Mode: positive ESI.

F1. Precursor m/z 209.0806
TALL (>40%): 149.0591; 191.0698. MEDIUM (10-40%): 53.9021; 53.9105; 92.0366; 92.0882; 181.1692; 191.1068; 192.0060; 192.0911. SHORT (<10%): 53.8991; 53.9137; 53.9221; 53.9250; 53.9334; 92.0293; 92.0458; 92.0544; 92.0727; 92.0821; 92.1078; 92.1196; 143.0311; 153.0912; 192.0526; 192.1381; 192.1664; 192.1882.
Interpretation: Ion formula C11H13O4+; adduct and structure open. Eluted at 4.7 min.

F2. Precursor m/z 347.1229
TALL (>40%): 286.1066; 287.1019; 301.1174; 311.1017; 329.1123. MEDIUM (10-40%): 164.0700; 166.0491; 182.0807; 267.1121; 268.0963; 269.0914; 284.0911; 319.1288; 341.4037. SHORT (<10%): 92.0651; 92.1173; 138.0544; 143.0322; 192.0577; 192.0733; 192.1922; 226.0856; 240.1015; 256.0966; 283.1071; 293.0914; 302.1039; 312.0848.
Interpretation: Main product ions: 329.1123 C17H17N2O5+, 301.1174 C16H17N2O4+. Likely formula C17H18N2O6 ([M+H]+, ion C17H19N2O6+). Eluted at 5.0 min.

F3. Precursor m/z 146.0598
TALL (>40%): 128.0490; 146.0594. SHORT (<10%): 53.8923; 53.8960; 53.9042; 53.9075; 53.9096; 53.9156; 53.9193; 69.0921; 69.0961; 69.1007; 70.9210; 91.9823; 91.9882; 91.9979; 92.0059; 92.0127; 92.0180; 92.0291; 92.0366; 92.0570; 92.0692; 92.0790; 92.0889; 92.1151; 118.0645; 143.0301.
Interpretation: Fragments: 128.0490 C9H6N+, 118.0645 C8H8N+. Ion formula C9H8NO+; adduct and structure open. Eluted at 5.3 min.

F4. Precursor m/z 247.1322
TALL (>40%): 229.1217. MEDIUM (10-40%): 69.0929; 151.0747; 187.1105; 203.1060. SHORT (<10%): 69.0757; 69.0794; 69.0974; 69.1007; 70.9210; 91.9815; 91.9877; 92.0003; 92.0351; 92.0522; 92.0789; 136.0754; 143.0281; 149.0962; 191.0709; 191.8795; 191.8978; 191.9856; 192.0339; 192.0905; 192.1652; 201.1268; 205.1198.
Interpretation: Fragment formulas: 229.1217 C15H17O2+, 187.1105 C13H15O+, 151.0747 C9H11O2+. Ion formula C15H19O3+; adduct and structure open. Eluted at 6.0 min.

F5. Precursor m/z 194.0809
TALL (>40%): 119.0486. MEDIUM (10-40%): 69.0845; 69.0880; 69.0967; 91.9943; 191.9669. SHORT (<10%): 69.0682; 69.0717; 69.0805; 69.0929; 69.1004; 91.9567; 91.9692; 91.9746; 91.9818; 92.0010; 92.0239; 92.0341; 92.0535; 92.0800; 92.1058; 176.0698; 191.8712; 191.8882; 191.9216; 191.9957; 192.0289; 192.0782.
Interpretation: Main product ions: 176.0698 C10H10NO2+, 119.0486 C8H7O+, 92.0341 C2H6NO3+. Ion formula C10H12NO3+; adduct and structure open. Eluted at 6.0 min.

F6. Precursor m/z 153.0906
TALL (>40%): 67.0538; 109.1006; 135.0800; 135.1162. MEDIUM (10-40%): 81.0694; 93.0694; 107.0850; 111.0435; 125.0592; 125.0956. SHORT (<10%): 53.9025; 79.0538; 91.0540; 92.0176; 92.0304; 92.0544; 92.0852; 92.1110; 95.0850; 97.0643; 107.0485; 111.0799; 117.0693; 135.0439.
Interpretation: Assigned ions: 135.0800 C9H11O+, 109.1006 C8H13+, 67.0538 C5H7+. Ion formula C9H13O2+; adduct and structure open. Eluted at 6.2 min.

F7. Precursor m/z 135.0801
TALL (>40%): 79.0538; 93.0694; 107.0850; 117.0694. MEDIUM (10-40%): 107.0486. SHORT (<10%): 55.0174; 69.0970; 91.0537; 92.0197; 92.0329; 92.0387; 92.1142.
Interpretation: Fragment formulas: 117.0694 C9H9+, 107.0850 C8H11+. Ion formula C9H11O+; adduct and structure open. May be an in-source fragment of F6. Eluted at 6.2 min.

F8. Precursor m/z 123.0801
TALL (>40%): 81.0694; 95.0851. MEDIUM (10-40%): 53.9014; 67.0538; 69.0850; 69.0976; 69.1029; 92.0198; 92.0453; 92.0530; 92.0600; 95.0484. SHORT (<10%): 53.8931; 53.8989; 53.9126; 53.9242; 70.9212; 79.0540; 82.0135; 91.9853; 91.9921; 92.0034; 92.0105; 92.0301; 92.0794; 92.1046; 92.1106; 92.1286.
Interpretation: Assigned ions: 95.0851 C7H11+, 95.0484 C6H7O+, 81.0694 C6H9+, 79.0540 C6H7+, 67.0538 C5H7+. Ion formula C8H11O+; adduct and structure open. Eluted at 6.2 min.

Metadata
Source: Homo sapiens
MS platform: LTQ Orbitrap
Study design: Postprandial urine metabolomics in a randomized, single-blinded, two-arm trial of bilberry (Vaccinium myrtillus) and blueberry (Vaccinium corymbosum) supplements. Urine was collected at baseline and several times after intake to follow metabolite kinetics. The data were used to test feature-based molecular networking with nutrition-specific spectral libraries.
Method: positive ionization, DDA, LTQ Orbitrap
Treatment: bilberry (Vaccinium myrtillus) supplement
Material: urine
Time: 240 min
Title: FBMN Bilberry Blueberry Intervention Human Trial Urine
Tags: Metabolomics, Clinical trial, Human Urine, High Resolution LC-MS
